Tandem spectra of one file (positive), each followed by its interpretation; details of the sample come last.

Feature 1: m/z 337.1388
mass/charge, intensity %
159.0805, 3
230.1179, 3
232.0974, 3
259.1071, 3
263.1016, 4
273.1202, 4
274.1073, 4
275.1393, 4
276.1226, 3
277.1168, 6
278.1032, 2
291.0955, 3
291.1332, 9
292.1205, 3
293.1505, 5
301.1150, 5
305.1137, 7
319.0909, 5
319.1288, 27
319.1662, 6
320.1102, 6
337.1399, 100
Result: The ion is C16H21N2O6+. Estimated probability 0.99. It comes off at 2.3 min.
Annotated peaks: 337.1399 = precursor; 319.1288 = C16H19N2O5+ (H2O lost); 305.1137 = C15H17N2O5+ (CH4O lost); 293.1505 = C15H21N2O4+ (CO2 lost); 291.1332 = C15H19N2O4+ (CH2O2 lost); 278.1032 = C14H16NO5+ (C2H5NO lost); 276.1226 = C15H18NO4+ (CH3NO2 lost); 275.1393 = C15H19N2O3+ (CH2O3 lost); 274.1073 = C15H16NO4+ (CH5NO2 lost); 273.1202 = C12H19NO6+•; 263.1016 = C13H15N2O4+ (C3H6O2 lost); 259.1071 = C14H15N2O3+ (C2H6O3 lost); 232.0974 = C13H14NO3+; 230.1179 = C14H16NO2+; 159.0805 = C11H11O+

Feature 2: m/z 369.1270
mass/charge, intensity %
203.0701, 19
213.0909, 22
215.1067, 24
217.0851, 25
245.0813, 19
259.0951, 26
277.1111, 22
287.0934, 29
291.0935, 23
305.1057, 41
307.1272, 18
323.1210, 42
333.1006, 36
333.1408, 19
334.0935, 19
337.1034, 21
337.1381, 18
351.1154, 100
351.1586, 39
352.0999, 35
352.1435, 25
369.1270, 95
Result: Level 4: C20H20N2O3S | [M+H]+. It comes off at 2.3 min.
Annotated peaks: 369.1270 = precursor; 352.0999 = C20H18NO3S+ (NH3 lost); 351.1154 = C20H19N2O2S+ (H2O lost); 323.1210 = C19H19N2OS+ (CH2O2 lost); 307.1272 = C19H19N2S+ (CH2O3 lost); 305.1057 = C19H15NO3+•; 291.0935 = C15H17NO3S+•; 287.0934 = C19H13NO2+•; 277.1111 = C18H15NO2+•; 217.0851 = C13H13O3+; 215.1067 = C14H15O2+; 213.0909 = C14H13O2+; 203.0701 = C12H11O3+

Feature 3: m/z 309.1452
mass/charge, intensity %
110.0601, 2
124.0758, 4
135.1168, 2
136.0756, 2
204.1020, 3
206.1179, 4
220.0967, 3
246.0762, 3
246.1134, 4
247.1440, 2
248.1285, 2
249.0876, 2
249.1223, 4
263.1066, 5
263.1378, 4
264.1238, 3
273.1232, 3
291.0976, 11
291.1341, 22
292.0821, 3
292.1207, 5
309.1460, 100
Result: The ion is C15H21N2O5+. Estimated probability 0.99. It comes off at 2.1 min.
Annotated peaks: 309.1460 = precursor; 291.1341 = C15H19N2O4+ (H2O lost); 273.1232 = C15H17N2O3+ (2 H2O lost); 264.1238 = C14H18NO4+ (CH3NO lost); 263.1378 = C14H19N2O3+ (CH2O2 lost); 249.1223 = C13H17N2O3+ (C2H4O2 lost); 249.0876 = C12H13N2O4+ (C3H8O lost); 248.1285 = C14H18NO3+ (CH3NO2 lost); 247.1440 = C14H19N2O2+ (CH2O3 lost); 246.1134 = C14H16NO3+ (CH5NO2 lost); 246.0762 = C13H12NO4+ (C2H9NO lost); 220.0967 = C12H14NO3+ (C3H7NO2 lost); 206.1179 = C12H16NO2+; 204.1020 = C12H14NO2+; 136.0756 = C8H10NO+; 135.1168 = C10H15+; 124.0758 = C7H10NO+; 110.0601 = C6H8NO+

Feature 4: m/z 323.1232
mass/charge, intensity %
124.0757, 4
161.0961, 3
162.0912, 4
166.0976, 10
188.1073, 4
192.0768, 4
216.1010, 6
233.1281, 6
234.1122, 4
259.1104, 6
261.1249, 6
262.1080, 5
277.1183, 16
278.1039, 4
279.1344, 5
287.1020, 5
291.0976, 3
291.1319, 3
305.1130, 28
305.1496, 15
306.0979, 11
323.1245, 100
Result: The ion is C15H19N2O6+. Estimated probability 0.99. It comes off at 2.1 min.
Annotated peaks: 323.1245 = precursor; 306.0979 = C15H16NO6+ (NH3 lost); 305.1130 = C15H17N2O5+ (H2O lost); 291.0976 = C14H15N2O5+ (CH4O lost); 287.1020 = C15H15N2O4+ (2 H2O lost); 279.1344 = C14H19N2O4+ (CO2 lost); 277.1183 = C14H17N2O4+ (CH2O2 lost); 262.1080 = C14H16NO4+ (CH3NO2 lost); 234.1122 = C13H16NO3+ (C2H3NO3 lost); 233.1281 = C13H17N2O2+ (C2H2O4 lost); 216.1010 = C13H14NO2+; 188.1073 = C12H14NO+; 162.0912 = C10H12NO+; 161.0961 = C11H13O+; 124.0757 = C7H10NO+

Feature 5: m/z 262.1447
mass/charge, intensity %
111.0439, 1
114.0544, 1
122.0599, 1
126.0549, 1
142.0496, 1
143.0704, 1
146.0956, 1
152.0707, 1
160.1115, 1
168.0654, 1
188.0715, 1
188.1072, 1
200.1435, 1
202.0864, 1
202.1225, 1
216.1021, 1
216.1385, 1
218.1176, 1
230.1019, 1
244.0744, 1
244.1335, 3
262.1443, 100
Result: Ion formula probably C15H20NO3+. Estimated probability 0.70. It comes off at 2.0 min.
Annotated peaks: 262.1443 = precursor; 244.1335 = C15H18NO2+ (H2O lost); 218.1176 = C13H16NO2+ (C2H4O lost); 216.1385 = C14H18NO+ (CH2O2 lost); 216.1021 = C13H14NO2+ (C2H6O lost); 202.1225 = C13H16NO+ (C2H4O2 lost); 202.0864 = C12H12NO2+ (C3H8O lost); 200.1435 = C14H18N+ (CH2O3 lost); 188.1072 = C12H14NO+ (C3H6O2 lost); 188.0715 = C11H10NO2+ (C4H10O lost); 168.0654 = C8H10NO3+ (C7H10 lost); 160.1115 = C11H14N+; 152.0707 = C8H10NO2+; 146.0956 = C10H12N+; 143.0704 = C7H11O3+; 142.0496 = C6H8NO3+; 126.0549 = C6H8NO2+; 122.0599 = C7H8NO+; 114.0544 = C5H8NO2+; 111.0439 = C6H7O2+

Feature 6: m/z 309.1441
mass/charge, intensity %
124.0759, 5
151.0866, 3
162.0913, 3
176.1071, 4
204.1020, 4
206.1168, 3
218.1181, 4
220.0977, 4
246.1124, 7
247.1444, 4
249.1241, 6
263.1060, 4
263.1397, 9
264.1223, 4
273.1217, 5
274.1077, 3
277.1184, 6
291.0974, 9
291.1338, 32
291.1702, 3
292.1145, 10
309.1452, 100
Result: The ion is C15H21N2O5+. Estimated probability 0.99. It comes off at 2.4 min.
Annotated peaks: 309.1452 = precursor; 291.1338 = C15H19N2O4+ (H2O lost); 277.1184 = C14H17N2O4+ (CH4O lost); 274.1077 = C15H16NO4+ (H2O + NH3 lost); 264.1223 = C14H18NO4+ (CH3NO lost); 263.1397 = C14H19N2O3+ (CH2O2 lost); 249.1241 = C13H17N2O3+ (C2H4O2 lost); 247.1444 = C14H19N2O2+ (CH2O3 lost); 246.1124 = C14H16NO3+ (CH5NO2 lost); 220.0977 = C12H14NO3+ (C3H7NO2 lost); 218.1181 = C13H16NO2+ (C2H5NO3 lost); 206.1168 = C12H16NO2+; 204.1020 = C12H14NO2+; 176.1071 = C11H14NO+; 162.0913 = C10H12NO+; 151.0866 = C8H11N2O+; 124.0759 = C7H10NO+

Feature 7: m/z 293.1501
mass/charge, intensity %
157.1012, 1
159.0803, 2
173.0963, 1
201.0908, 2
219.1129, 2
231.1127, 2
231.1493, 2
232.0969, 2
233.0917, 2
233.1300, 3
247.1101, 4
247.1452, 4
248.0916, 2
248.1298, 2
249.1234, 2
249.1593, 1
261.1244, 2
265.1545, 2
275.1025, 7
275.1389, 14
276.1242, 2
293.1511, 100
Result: The ion is C15H21N2O4+. Estimated probability 0.99. It comes off at 2.4 min.
Annotated peaks: 293.1511 = precursor; 276.1242 = C15H18NO4+ (NH3 lost); 275.1389 = C15H19N2O3+ (H2O lost); 265.1545 = C14H21N2O3+ (CO lost); 261.1244 = C14H17N2O3+ (CH4O lost); 249.1593 = C14H21N2O2+ (CO2 lost); 249.1234 = C13H17N2O3+ (C2H4O lost); 248.0916 = C13H14NO4+ (C2H7N lost); 247.1452 = C14H19N2O2+ (CH2O2 lost); 233.0917 = C12H13N2O3+ (C3H8O lost); 232.0969 = C13H14NO3+ (C2H7NO lost); 231.1493 = C14H19N2O+ (CH2O3 lost); 231.1127 = C13H15N2O2+ (C2H6O2 lost); 219.1129 = C12H15N2O2+ (C3H6O2 lost); 201.0908 = C13H13O2+ (C2H8N2O2 lost); 173.0963 = C12H13O+; 159.0803 = C11H11O+; 157.1012 = C12H13+

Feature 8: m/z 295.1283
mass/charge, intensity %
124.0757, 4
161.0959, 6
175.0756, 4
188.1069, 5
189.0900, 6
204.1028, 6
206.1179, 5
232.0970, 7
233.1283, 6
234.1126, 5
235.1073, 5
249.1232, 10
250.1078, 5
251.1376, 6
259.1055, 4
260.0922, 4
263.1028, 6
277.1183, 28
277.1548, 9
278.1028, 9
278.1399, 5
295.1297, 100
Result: The ion is C14H19N2O5+. Estimated probability 1.00. It comes off at 2.4 min.
Annotated peaks: 295.1297 = precursor; 278.1028 = C14H16NO5+ (NH3 lost); 277.1183 = C14H17N2O4+ (H2O lost); 263.1028 = C13H15N2O4+ (CH4O lost); 260.0922 = C14H14NO4+ (H2O + NH3 lost); 250.1078 = C13H16NO4+ (CH3NO lost); 249.1232 = C13H17N2O3+ (CH2O2 lost); 235.1073 = C12H15N2O3+ (C2H4O2 lost); 234.1126 = C13H16NO3+ (CH3NO2 lost); 233.1283 = C13H17N2O2+ (CH2O3 lost); 232.0970 = C13H14NO3+ (CH5NO2 lost); 206.1179 = C12H16NO2+ (C2H3NO3 lost); 204.1028 = C12H14NO2+ (C2H5NO3 lost); 189.0900 = C12H13O2+; 188.1069 = C12H14NO+; 175.0756 = C11H11O2+; 161.0959 = C11H13O+; 124.0757 = C7H10NO+

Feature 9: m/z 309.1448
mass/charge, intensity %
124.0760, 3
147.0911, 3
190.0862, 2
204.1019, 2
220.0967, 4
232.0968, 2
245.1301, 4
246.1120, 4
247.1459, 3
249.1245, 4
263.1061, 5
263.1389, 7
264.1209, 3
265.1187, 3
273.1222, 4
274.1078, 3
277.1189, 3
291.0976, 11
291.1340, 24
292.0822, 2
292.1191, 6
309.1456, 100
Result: The ion is C15H21N2O5+. Estimated probability 0.99. It comes off at 2.2 min.
Annotated peaks: 309.1456 = precursor; 292.1191 = C15H18NO5+ (NH3 lost); 291.1340 = C15H19N2O4+ (H2O lost); 277.1189 = C14H17N2O4+ (CH4O lost); 274.1078 = C15H16NO4+ (H2O + NH3 lost); 273.1222 = C15H17N2O3+ (2 H2O lost); 265.1187 = C13H17N2O4+ (C2H4O lost); 263.1389 = C14H19N2O3+ (CH2O2 lost); 249.1245 = C13H17N2O3+ (C2H4O2 lost); 246.1120 = C14H16NO3+ (CH5NO2 lost); 232.0968 = C13H14NO3+ (C2H7NO2 lost); 220.0967 = C12H14NO3+ (C3H7NO2 lost); 204.1019 = C12H14NO2+; 190.0862 = C11H12NO2+; 147.0911 = C9H11N2+; 124.0760 = C7H10NO+

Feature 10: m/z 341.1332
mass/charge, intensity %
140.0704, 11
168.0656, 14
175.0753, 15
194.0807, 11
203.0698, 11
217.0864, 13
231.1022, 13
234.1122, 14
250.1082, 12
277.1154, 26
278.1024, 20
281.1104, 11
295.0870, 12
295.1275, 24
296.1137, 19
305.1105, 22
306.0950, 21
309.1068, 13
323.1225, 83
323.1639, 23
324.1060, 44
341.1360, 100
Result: The ion is C15H21N2O7+. Estimated probability 0.95. It comes off at 2.1 min.
Annotated peaks: 341.1360 = precursor; 323.1225 = C15H19N2O6+ (H2O lost); 309.1068 = C14H17N2O6+ (CH4O lost); 296.1137 = C14H18NO6+ (CH3NO lost); 295.1275 = C14H19N2O5+ (CH2O2 lost); 278.1024 = C14H16NO5+ (CH5NO2 lost); 250.1082 = C13H16NO4+ (C2H5NO3 lost); 234.1122 = C13H16NO3+; 231.1022 = C14H15O3+; 217.0864 = C13H13O3+; 203.0698 = C12H11O3+; 194.0807 = C10H12NO3+; 175.0753 = C11H11O2+; 168.0656 = C8H10NO3+; 140.0704 = C7H10NO2+

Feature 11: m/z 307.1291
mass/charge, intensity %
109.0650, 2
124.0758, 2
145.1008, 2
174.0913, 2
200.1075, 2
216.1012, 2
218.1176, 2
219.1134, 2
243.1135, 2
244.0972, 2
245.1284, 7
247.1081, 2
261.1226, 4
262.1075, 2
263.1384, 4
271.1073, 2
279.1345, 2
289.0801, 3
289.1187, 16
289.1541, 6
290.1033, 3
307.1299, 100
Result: The ion is C15H19N2O5+. Estimated probability 1.00. It comes off at 2.0 min.
Annotated peaks: 307.1299 = precursor; 290.1033 = C15H16NO5+ (NH3 lost); 289.1187 = C15H17N2O4+ (H2O lost); 279.1345 = C14H19N2O4+ (CO lost); 271.1073 = C15H15N2O3+ (2 H2O lost); 263.1384 = C14H19N2O3+ (CO2 lost); 262.1075 = C14H16NO4+ (CH3NO lost); 261.1226 = C14H17N2O3+ (CH2O2 lost); 247.1081 = C13H15N2O3+ (C2H4O2 lost); 245.1284 = C14H17N2O2+ (CH2O3 lost); 244.0972 = C14H14NO3+ (CH5NO2 lost); 243.1135 = C14H15N2O2+ (CH2O2 + H2O lost); 219.1134 = C12H15N2O2+ (C3H4O3 lost); 218.1176 = C13H16NO2+ (C2H3NO3 lost); 216.1012 = C13H14NO2+ (C2H5NO3 lost); 200.1075 = C13H14NO+; 174.0913 = C11H12NO+; 145.1008 = C11H13+; 124.0758 = C7H10NO+; 109.0650 = C7H9O+

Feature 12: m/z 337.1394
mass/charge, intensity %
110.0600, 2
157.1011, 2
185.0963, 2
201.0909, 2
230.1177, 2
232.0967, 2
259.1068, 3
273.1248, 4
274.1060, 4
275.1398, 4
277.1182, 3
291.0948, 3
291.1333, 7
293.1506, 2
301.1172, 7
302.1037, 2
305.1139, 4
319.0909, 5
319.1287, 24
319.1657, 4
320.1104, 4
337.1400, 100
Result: Ion formula probably C16H21N2O6+. Estimated probability 0.85. It comes off at 2.1 min.
Annotated peaks: 337.1400 = precursor; 319.1287 = C16H19N2O5+ (H2O lost); 305.1139 = C15H17N2O5+ (CH4O lost); 302.1037 = C16H16NO5+ (H2O + NH3 lost); 301.1172 = C16H17N2O4+ (2 H2O lost); 293.1506 = C15H21N2O4+ (CO2 lost); 291.1333 = C15H19N2O4+ (CH2O2 lost); 277.1182 = C14H17N2O4+ (C2H4O2 lost); 275.1398 = C15H19N2O3+ (CH2O3 lost); 274.1060 = C15H16NO4+ (CH5NO2 lost); 273.1248 = C15H17N2O3+ (CH2O2 + H2O lost); 259.1068 = C14H15N2O3+ (C2H6O3 lost); 232.0967 = C13H14NO3+; 230.1177 = C14H16NO2+; 201.0909 = C13H13O2+; 185.0963 = C13H13O+; 157.1011 = C12H13+; 110.0600 = C6H8NO+

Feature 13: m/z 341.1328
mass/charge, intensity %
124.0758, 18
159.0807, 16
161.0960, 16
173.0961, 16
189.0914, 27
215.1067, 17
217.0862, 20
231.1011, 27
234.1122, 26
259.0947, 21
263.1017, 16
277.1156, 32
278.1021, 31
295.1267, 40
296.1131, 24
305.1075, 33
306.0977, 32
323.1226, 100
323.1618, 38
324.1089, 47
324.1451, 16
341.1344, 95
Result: The ion is C15H21N2O7+. Estimated probability 0.95. It comes off at 2.4 min.
Annotated peaks: 341.1344 = precursor; 324.1089 = C15H18NO7+ (NH3 lost); 323.1226 = C15H19N2O6+ (H2O lost); 306.0977 = C15H16NO6+ (H2O + NH3 lost); 296.1131 = C14H18NO6+ (CH3NO lost); 278.1021 = C14H16NO5+ (CH5NO2 lost); 263.1017 = C13H15N2O4+ (C2H6O3 lost); 234.1122 = C13H16NO3+; 231.1011 = C14H15O3+; 217.0862 = C13H13O3+; 215.1067 = C14H15O2+; 189.0914 = C12H13O2+; 173.0961 = C12H13O+; 161.0960 = C11H13O+; 159.0807 = C11H11O+; 124.0758 = C7H10NO+

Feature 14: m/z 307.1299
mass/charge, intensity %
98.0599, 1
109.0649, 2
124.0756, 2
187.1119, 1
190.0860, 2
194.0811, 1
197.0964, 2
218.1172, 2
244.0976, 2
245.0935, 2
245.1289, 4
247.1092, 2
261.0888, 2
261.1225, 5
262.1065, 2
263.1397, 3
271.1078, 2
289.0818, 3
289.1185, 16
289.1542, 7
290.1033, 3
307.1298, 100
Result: The ion is C15H19N2O5+. Estimated probability 1.00. It comes off at 2.1 min.
Annotated peaks: 307.1298 = precursor; 290.1033 = C15H16NO5+ (NH3 lost); 289.1185 = C15H17N2O4+ (H2O lost); 271.1078 = C15H15N2O3+ (2 H2O lost); 263.1397 = C14H19N2O3+ (CO2 lost); 262.1065 = C14H16NO4+ (CH3NO lost); 261.1225 = C14H17N2O3+ (CH2O2 lost); 245.1289 = C14H17N2O2+ (CH2O3 lost); 245.0935 = C13H13N2O3+ (C2H6O2 lost); 244.0976 = C14H14NO3+ (CH5NO2 lost); 218.1172 = C13H16NO2+ (C2H3NO3 lost); 197.0964 = C14H13O+; 194.0811 = C10H12NO3+; 190.0860 = C11H12NO2+; 187.1119 = C13H15O+; 124.0756 = C7H10NO+; 109.0649 = C7H9O+; 98.0599 = C5H8NO+

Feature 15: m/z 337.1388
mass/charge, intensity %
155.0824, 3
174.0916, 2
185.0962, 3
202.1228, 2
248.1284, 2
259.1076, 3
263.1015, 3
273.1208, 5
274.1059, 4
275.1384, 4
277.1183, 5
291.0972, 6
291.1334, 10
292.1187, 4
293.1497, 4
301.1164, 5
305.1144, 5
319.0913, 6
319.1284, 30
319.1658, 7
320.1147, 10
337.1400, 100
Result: The ion is C16H21N2O6+. Estimated probability 0.99. It comes off at 2.2 min.
Annotated peaks: 337.1400 = precursor; 320.1147 = C16H18NO6+ (NH3 lost); 319.1284 = C16H19N2O5+ (H2O lost); 305.1144 = C15H17N2O5+ (CH4O lost); 293.1497 = C15H21N2O4+ (CO2 lost); 292.1187 = C15H18NO5+ (CH3NO lost); 291.1334 = C15H19N2O4+ (CH2O2 lost); 291.0972 = C14H15N2O5+ (C2H6O lost); 277.1183 = C14H17N2O4+ (C2H4O2 lost); 275.1384 = C15H19N2O3+ (CH2O3 lost); 273.1208 = C12H19NO6+•; 263.1015 = C13H15N2O4+ (C3H6O2 lost); 259.1076 = C14H15N2O3+ (C2H6O3 lost); 248.1284 = C14H18NO3+ (C2H3NO3 lost); 202.1228 = C13H16NO+; 185.0962 = C13H13O+; 174.0916 = C11H12NO+; 155.0824 = C7H11N2O2+

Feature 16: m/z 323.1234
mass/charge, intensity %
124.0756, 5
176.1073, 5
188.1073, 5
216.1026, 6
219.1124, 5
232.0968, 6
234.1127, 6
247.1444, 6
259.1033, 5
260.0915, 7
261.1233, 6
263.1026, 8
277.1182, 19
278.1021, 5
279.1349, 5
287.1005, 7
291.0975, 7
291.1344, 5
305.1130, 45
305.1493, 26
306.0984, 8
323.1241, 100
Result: The ion is C15H19N2O6+. Estimated probability 0.99. It comes off at 2.2 min.
Annotated peaks: 323.1241 = precursor; 306.0984 = C15H16NO6+ (NH3 lost); 305.1130 = C15H17N2O5+ (H2O lost); 291.0975 = C14H15N2O5+ (CH4O lost); 279.1349 = C14H19N2O4+ (CO2 lost); 278.1021 = C14H16NO5+ (CH3NO lost); 277.1182 = C14H17N2O4+ (CH2O2 lost); 263.1026 = C13H15N2O4+ (C2H4O2 lost); 261.1233 = C14H17N2O3+ (CH2O3 lost); 260.0915 = C14H14NO4+ (CH5NO2 lost); 234.1127 = C13H16NO3+ (C2H3NO3 lost); 232.0968 = C13H14NO3+ (C2H5NO3 lost); 219.1124 = C12H15N2O2+; 216.1026 = C13H14NO2+; 188.1073 = C12H14NO+; 176.1073 = C11H14NO+; 124.0756 = C7H10NO+

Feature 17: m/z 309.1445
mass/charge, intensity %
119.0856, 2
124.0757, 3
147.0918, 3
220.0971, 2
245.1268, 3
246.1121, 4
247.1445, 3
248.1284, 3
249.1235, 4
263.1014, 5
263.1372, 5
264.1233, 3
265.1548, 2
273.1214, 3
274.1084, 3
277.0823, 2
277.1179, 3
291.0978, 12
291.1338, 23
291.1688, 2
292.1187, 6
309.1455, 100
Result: The ion is C15H21N2O5+. Estimated probability 1.00. It comes off at 2.3 min.
Annotated peaks: 309.1455 = precursor; 292.1187 = C15H18NO5+ (NH3 lost); 291.1338 = C15H19N2O4+ (H2O lost); 277.1179 = C14H17N2O4+ (CH4O lost); 274.1084 = C15H16NO4+ (H2O + NH3 lost); 265.1548 = C14H21N2O3+ (CO2 lost); 264.1233 = C14H18NO4+ (CH3NO lost); 263.1014 = C13H15N2O4+ (C2H6O lost); 249.1235 = C13H17N2O3+ (C2H4O2 lost); 248.1284 = C14H18NO3+ (CH3NO2 lost); 247.1445 = C14H19N2O2+ (CH2O3 lost); 246.1121 = C14H16NO3+ (CH5NO2 lost); 220.0971 = C12H14NO3+ (C3H7NO2 lost); 147.0918 = C9H11N2+; 124.0757 = C7H10NO+; 119.0856 = C9H11+

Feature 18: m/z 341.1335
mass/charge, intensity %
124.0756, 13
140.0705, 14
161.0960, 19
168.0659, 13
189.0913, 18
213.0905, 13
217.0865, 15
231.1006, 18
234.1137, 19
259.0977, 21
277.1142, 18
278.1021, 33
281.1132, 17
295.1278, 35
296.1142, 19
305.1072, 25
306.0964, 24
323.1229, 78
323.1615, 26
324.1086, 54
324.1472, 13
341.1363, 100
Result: The ion is C15H21N2O7+. Estimated probability 0.95. It comes off at 2.3 min.
Annotated peaks: 341.1363 = precursor; 324.1086 = C15H18NO7+ (NH3 lost); 323.1229 = C15H19N2O6+ (H2O lost); 306.0964 = C15H16NO6+ (H2O + NH3 lost); 296.1142 = C14H18NO6+ (CH3NO lost); 295.1278 = C14H19N2O5+ (CH2O2 lost); 281.1132 = C13H17N2O5+ (C2H4O2 lost); 278.1021 = C14H16NO5+ (CH5NO2 lost); 234.1137 = C13H16NO3+; 231.1006 = C14H15O3+; 217.0865 = C13H13O3+; 213.0905 = C14H13O2+; 189.0913 = C12H13O2+; 168.0659 = C8H10NO3+; 161.0960 = C11H13O+; 140.0705 = C7H10NO2+; 124.0756 = C7H10NO+

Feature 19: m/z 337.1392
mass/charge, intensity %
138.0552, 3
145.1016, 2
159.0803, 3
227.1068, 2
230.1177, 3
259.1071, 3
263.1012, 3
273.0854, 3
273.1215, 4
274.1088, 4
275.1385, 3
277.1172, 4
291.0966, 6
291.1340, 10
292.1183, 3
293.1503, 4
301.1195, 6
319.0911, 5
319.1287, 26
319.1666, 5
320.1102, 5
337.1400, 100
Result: Ion formula probably C16H21N2O6+. Estimated probability 0.85. It comes off at 2.0 min.
Annotated peaks: 337.1400 = precursor; 319.1287 = C16H19N2O5+ (H2O lost); 301.1195 = C16H17N2O4+ (2 H2O lost); 293.1503 = C15H21N2O4+ (CO2 lost); 292.1183 = C15H18NO5+ (CH3NO lost); 291.1340 = C15H19N2O4+ (CH2O2 lost); 291.0966 = C14H15N2O5+ (C2H6O lost); 277.1172 = C14H17N2O4+ (C2H4O2 lost); 275.1385 = C15H19N2O3+ (CH2O3 lost); 274.1088 = C15H16NO4+ (CH5NO2 lost); 273.1215 = C12H19NO6+•; 259.1071 = C14H15N2O3+ (C2H6O3 lost); 230.1177 = C14H16NO2+; 227.1068 = C15H15O2+; 159.0803 = C11H11O+; 145.1016 = C11H13+; 138.0552 = C7H8NO2+

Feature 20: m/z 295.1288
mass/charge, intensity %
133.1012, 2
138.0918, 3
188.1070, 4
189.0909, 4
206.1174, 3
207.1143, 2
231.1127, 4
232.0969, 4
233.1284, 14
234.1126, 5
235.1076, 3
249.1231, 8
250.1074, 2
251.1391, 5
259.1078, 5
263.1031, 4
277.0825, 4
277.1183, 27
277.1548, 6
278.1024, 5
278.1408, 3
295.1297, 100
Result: The ion is C14H19N2O5+. Estimated probability 1.00. It comes off at 2.1 min.
Annotated peaks: 295.1297 = precursor; 278.1024 = C14H16NO5+ (NH3 lost); 277.1183 = C14H17N2O4+ (H2O lost); 263.1031 = C13H15N2O4+ (CH4O lost); 259.1078 = C14H15N2O3+ (2 H2O lost); 251.1391 = C13H19N2O3+ (CO2 lost); 250.1074 = C13H16NO4+ (CH3NO lost); 249.1231 = C13H17N2O3+ (CH2O2 lost); 235.1076 = C12H15N2O3+ (C2H4O2 lost); 234.1126 = C13H16NO3+ (CH3NO2 lost); 233.1284 = C13H17N2O2+ (CH2O3 lost); 232.0969 = C13H14NO3+ (CH5NO2 lost); 231.1127 = C13H15N2O2+ (CH2O2 + H2O lost); 206.1174 = C12H16NO2+ (C2H3NO3 lost); 189.0909 = C12H13O2+; 188.1070 = C12H14NO+; 138.0918 = C8H12NO+; 133.1012 = C10H13+

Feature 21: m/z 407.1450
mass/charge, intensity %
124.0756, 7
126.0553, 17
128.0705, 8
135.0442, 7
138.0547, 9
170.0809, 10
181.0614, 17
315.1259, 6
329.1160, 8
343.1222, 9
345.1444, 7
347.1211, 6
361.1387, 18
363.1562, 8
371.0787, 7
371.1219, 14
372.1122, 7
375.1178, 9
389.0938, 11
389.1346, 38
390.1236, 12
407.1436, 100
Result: Ion formula probably C19H23N2O8+. Estimated probability 0.80. It comes off at 2.2 min.
Annotated peaks: 407.1436 = precursor; 389.1346 = C19H21N2O7+ (H2O lost); 375.1178 = C18H19N2O7+ (CH4O lost); 371.1219 = C19H19N2O6+ (2 H2O lost); 363.1562 = C18H23N2O6+ (CO2 lost); 361.1387 = C18H21N2O6+ (CH2O2 lost); 345.1444 = C18H21N2O5+ (CH2O3 lost); 181.0614 = C8H9N2O3+; 170.0809 = C8H12NO3+; 138.0547 = C7H8NO2+; 135.0442 = C8H7O2+; 128.0705 = C6H10NO2+; 126.0553 = C6H8NO2+; 124.0756 = C7H10NO+

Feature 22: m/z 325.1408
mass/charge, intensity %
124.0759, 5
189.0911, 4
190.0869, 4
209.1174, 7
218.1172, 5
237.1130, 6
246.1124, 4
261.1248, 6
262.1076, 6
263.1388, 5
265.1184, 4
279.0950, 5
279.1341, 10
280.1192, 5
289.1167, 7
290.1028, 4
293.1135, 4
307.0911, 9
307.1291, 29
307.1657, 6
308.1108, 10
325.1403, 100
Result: The ion is C15H21N2O6+. Estimated probability 0.99. It comes off at 2.0 min.
Annotated peaks: 325.1403 = precursor; 307.1291 = C15H19N2O5+ (H2O lost); 293.1135 = C14H17N2O5+ (CH4O lost); 290.1028 = C15H16NO5+ (H2O + NH3 lost); 280.1192 = C14H18NO5+ (CH3NO lost); 279.1341 = C14H19N2O4+ (CH2O2 lost); 265.1184 = C13H17N2O4+ (C2H4O2 lost); 263.1388 = C14H19N2O3+ (CH2O3 lost); 262.1076 = C14H16NO4+ (CH5NO2 lost); 261.1248 = C14H17N2O3+ (CH2O2 + H2O lost); 246.1124 = C14H16NO3+ (CH5NO3 lost); 237.1130 = C13H17O4+ (C2H4N2O2 lost); 218.1172 = C13H16NO2+; 209.1174 = C12H17O3+; 190.0869 = C11H12NO2+; 189.0911 = C12H13O2+; 124.0759 = C7H10NO+

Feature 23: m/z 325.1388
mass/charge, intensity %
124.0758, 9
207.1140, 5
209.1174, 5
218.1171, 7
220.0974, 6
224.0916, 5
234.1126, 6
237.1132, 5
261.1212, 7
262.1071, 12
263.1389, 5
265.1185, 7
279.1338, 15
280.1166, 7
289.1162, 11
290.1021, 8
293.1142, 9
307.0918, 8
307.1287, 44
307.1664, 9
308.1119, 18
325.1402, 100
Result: The ion is C15H21N2O6+. Estimated probability 0.99. It comes off at 2.3 min.
Annotated peaks: 325.1402 = precursor; 308.1119 = C15H18NO6+ (NH3 lost); 307.1287 = C15H19N2O5+ (H2O lost); 293.1142 = C14H17N2O5+ (CH4O lost); 290.1021 = C15H16NO5+ (H2O + NH3 lost); 280.1166 = C14H18NO5+ (CH3NO lost); 279.1338 = C14H19N2O4+ (CH2O2 lost); 265.1185 = C13H17N2O4+ (C2H4O2 lost); 263.1389 = C14H19N2O3+ (CH2O3 lost); 262.1071 = C14H16NO4+ (CH5NO2 lost); 237.1132 = C13H17O4+ (C2H4N2O2 lost); 234.1126 = C13H16NO3+ (C2H5NO3 lost); 224.0916 = C11H14NO4+; 220.0974 = C12H14NO3+; 218.1171 = C13H16NO2+; 209.1174 = C12H17O3+; 124.0758 = C7H10NO+

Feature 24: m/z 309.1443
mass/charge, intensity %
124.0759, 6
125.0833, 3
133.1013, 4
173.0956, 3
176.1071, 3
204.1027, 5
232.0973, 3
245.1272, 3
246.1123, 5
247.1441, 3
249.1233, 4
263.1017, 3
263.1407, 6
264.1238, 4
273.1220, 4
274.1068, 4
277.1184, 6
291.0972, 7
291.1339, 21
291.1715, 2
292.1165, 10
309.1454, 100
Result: The ion is C15H21N2O5+. Estimated probability 0.99. It comes off at 2.5 min.
Annotated peaks: 309.1454 = precursor; 292.1165 = C15H18NO5+ (NH3 lost); 291.1339 = C15H19N2O4+ (H2O lost); 277.1184 = C14H17N2O4+ (CH4O lost); 274.1068 = C15H16NO4+ (H2O + NH3 lost); 273.1220 = C15H17N2O3+ (2 H2O lost); 264.1238 = C14H18NO4+ (CH3NO lost); 263.1017 = C13H15N2O4+ (C2H6O lost); 249.1233 = C13H17N2O3+ (C2H4O2 lost); 247.1441 = C14H19N2O2+ (CH2O3 lost); 246.1123 = C14H16NO3+ (CH5NO2 lost); 245.1272 = C14H17N2O2+ (CH2O2 + H2O lost); 232.0973 = C13H14NO3+ (C2H7NO2 lost); 204.1027 = C12H14NO2+; 176.1071 = C11H14NO+; 173.0956 = C12H13O+; 133.1013 = C10H13+; 124.0759 = C7H10NO+

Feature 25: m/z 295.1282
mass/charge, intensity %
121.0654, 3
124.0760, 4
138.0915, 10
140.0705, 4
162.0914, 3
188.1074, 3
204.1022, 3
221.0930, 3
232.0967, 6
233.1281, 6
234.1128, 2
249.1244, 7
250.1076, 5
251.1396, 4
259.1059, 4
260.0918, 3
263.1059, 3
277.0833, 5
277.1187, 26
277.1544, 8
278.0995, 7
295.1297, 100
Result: The ion is C14H19N2O5+. Estimated probability 1.00. It comes off at 2.0 min.
Annotated peaks: 295.1297 = precursor; 277.1187 = C14H17N2O4+ (H2O lost); 260.0918 = C14H14NO4+ (H2O + NH3 lost); 251.1396 = C13H19N2O3+ (CO2 lost); 250.1076 = C13H16NO4+ (CH3NO lost); 249.1244 = C13H17N2O3+ (CH2O2 lost); 234.1128 = C13H16NO3+ (CH3NO2 lost); 233.1281 = C13H17N2O2+ (CH2O3 lost); 232.0967 = C13H14NO3+ (CH5NO2 lost); 221.0930 = C11H13N2O3+ (C3H6O2 lost); 204.1022 = C12H14NO2+ (C2H5NO3 lost); 188.1074 = C12H14NO+; 162.0914 = C10H12NO+; 140.0705 = C7H10NO2+; 138.0915 = C8H12NO+; 124.0760 = C7H10NO+; 121.0654 = C8H9O+

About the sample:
Source given for the study: environmental samples
Mass spectrometer: Q Exactive
Extract: solid phase extraction (PPL), methanol
Material: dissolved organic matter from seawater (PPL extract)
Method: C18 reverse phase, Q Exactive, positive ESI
Study: Lab ETNP 2017 and 2018
Repository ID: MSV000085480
